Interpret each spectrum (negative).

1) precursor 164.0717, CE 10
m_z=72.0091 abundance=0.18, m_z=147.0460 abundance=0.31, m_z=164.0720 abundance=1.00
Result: Phenylalanine, NC(Cc1ccccc1)C(=O)O or a close isomer (C9H11NO2, [M-H]-). (p = 0.96). Retention time: 2.0 min.
Annotated peaks: 72.0091: C2H2NO2- (C7H8 lost); 147.0460: C9H7O2- (NH3 lost); 164.0720: precursor
Possible structures for C9H11NO2 [M-H]- (probability): Phenylalanine, NC(Cc1ccccc1)C(=O)O 48%; not listed 52%

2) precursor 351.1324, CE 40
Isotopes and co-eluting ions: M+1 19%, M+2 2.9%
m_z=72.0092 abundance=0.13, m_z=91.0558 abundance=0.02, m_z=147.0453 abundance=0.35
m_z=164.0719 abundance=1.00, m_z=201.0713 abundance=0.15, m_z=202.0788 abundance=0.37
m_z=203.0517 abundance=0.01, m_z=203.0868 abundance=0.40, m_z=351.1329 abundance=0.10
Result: C18H18F3N2O2- fits the precursor and fragments; [M-H]- of C18H19F3N2O2. Structure not assigned. Retention time: 2.2 min.
Annotated peaks: 72.0092: C2H2NO2-; 147.0453: C9H7O2-; 164.0719: C9H10NO2- (C9H8F3N lost); 351.1329: precursor

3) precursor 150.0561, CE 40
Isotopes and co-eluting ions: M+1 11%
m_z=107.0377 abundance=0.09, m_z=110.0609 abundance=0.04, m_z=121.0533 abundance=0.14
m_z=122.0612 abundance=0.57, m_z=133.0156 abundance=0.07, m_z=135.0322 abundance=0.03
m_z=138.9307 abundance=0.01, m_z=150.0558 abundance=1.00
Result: The ion is C8H8NO2-. (p = 1.00). Retention time: 0.9 min.
Annotated peaks: 107.0377: C6H5NO-•; 121.0533: C7H7NO-•; 122.0612: C7H8NO- (CO lost); 150.0558: precursor

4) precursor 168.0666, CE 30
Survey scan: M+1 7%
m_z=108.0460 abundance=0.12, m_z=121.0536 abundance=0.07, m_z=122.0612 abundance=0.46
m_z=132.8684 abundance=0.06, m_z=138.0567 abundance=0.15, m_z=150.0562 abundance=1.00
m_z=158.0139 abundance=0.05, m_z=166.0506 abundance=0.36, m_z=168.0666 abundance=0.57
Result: [M-H]- of pyridoxine (C8H11NO3); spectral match. Cc1ncc(CO)c(CO)c1O. Retention time: 1.2 min.
Annotated peaks: 108.0460: C6H6NO- (C2H4O2 lost); 122.0612: C7H8NO- (CH2O2 lost); 138.0567: C7H8NO2- (CH2O lost); 150.0562: C8H8NO2- (H2O lost); 168.0666: precursor

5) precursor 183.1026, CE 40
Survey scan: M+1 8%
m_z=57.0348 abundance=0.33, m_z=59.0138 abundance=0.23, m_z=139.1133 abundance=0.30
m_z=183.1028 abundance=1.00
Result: The ion is C10H15O3-. (p = 1.00). Retention time: 0.9 min.
Annotated peaks: 57.0348: C3H5O- (C7H10O2 lost); 59.0138: C2H3O2- (C8H12O lost); 139.1133: C9H15O- (CO2 lost); 183.1028: precursor

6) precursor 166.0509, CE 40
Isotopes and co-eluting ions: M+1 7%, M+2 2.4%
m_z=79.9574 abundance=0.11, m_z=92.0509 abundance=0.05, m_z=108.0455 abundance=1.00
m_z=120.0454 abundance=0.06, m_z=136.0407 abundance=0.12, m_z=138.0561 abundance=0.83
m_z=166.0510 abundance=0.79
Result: Putatively Pyridoxal (C8H9NO3, [M-H]-): Cc1ncc(CO)c(C=O)c1O. Retention time: 1.0 min.
Annotated peaks: 92.0509: C6H6N- (C2H2O3 lost); 108.0455: C6H6NO- (C2H2O2 lost); 120.0454: C7H6NO- (CH2O2 lost); 136.0407: C7H6NO2- (CH2O lost); 138.0561: C7H8NO2- (CO lost); 166.0510: precursor

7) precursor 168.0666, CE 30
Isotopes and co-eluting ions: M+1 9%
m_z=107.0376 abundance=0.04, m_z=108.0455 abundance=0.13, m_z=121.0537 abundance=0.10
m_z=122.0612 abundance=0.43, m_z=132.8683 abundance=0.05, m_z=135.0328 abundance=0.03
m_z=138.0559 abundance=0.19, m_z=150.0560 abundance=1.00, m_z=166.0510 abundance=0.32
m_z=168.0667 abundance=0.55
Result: Neutral formula C8H11NO3 ([M-H]-); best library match pyridoxine, SMILES Cc1ncc(CO)c(CO)c1O. Regioisomers cannot be ruled out by MS2. Retention time: 1.1 min.
Annotated peaks: 108.0455: C6H6NO- (C2H4O2 lost); 121.0537: C7H7NO-•; 122.0612: C7H8NO- (CH2O2 lost); 138.0559: C7H8NO2- (CH2O lost); 150.0560: C8H8NO2- (H2O lost); 168.0667: precursor

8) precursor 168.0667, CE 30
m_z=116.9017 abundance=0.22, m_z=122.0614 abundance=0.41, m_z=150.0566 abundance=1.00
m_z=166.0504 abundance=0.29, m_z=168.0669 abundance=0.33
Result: The ion is C8H10NO3-. (p = 1.00). Retention time: 1.5 min.
Annotated peaks: 122.0614: C7H8NO- (CH2O2 lost); 150.0566: C8H8NO2- (H2O lost); 168.0669: precursor

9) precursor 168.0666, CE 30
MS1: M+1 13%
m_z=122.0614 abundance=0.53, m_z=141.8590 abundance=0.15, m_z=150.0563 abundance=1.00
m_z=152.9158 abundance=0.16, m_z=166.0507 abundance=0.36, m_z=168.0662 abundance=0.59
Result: The ion is C8H10NO3-. (p = 1.00). Retention time: 1.4 min.
Annotated peaks: 122.0614: C7H8NO- (CH2O2 lost); 150.0563: C8H8NO2- (H2O lost); 168.0662: precursor

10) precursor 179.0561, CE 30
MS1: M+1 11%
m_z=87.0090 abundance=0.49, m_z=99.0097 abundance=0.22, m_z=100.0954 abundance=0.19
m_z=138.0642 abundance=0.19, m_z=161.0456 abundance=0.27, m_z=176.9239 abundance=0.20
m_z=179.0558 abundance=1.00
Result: C6H11O6-; most likely C6H12O6 as [M-H]-. No structure assigned. (p = 0.96). Retention time: 2.2 min.
Annotated peaks: 87.0090: C3H3O3- (C3H8O3 lost); 99.0097: C4H3O3- (C2H8O3 lost); 161.0456: C6H9O5- (H2O lost); 179.0558: precursor

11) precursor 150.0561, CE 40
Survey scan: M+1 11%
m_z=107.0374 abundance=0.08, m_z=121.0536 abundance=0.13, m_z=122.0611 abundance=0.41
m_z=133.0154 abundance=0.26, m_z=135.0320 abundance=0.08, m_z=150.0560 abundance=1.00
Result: C8H8NO2-; most likely C8H9NO2 as [M-H]-. No structure assigned. (p = 0.99). Retention time: 1.1 min.
Annotated peaks: 107.0374: C6H5NO-•; 121.0536: C7H7NO-•; 122.0611: C7H8NO- (CO lost); 135.0320: C7H5NO2-•; 150.0560: precursor

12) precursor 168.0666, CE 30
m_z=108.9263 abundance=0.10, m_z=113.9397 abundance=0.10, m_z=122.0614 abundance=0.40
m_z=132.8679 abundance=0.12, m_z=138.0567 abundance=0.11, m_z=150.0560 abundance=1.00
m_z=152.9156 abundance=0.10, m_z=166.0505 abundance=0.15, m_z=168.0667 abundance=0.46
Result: The ion is C8H10NO3-. (p = 1.00). Retention time: 1.3 min.
Annotated peaks: 122.0614: C7H8NO- (CH2O2 lost); 138.0567: C7H8NO2- (CH2O lost); 150.0560: C8H8NO2- (H2O lost); 168.0667: precursor

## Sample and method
MS platform: Thermo Orbitrap Exploris 120
Run type: pooled QC
Run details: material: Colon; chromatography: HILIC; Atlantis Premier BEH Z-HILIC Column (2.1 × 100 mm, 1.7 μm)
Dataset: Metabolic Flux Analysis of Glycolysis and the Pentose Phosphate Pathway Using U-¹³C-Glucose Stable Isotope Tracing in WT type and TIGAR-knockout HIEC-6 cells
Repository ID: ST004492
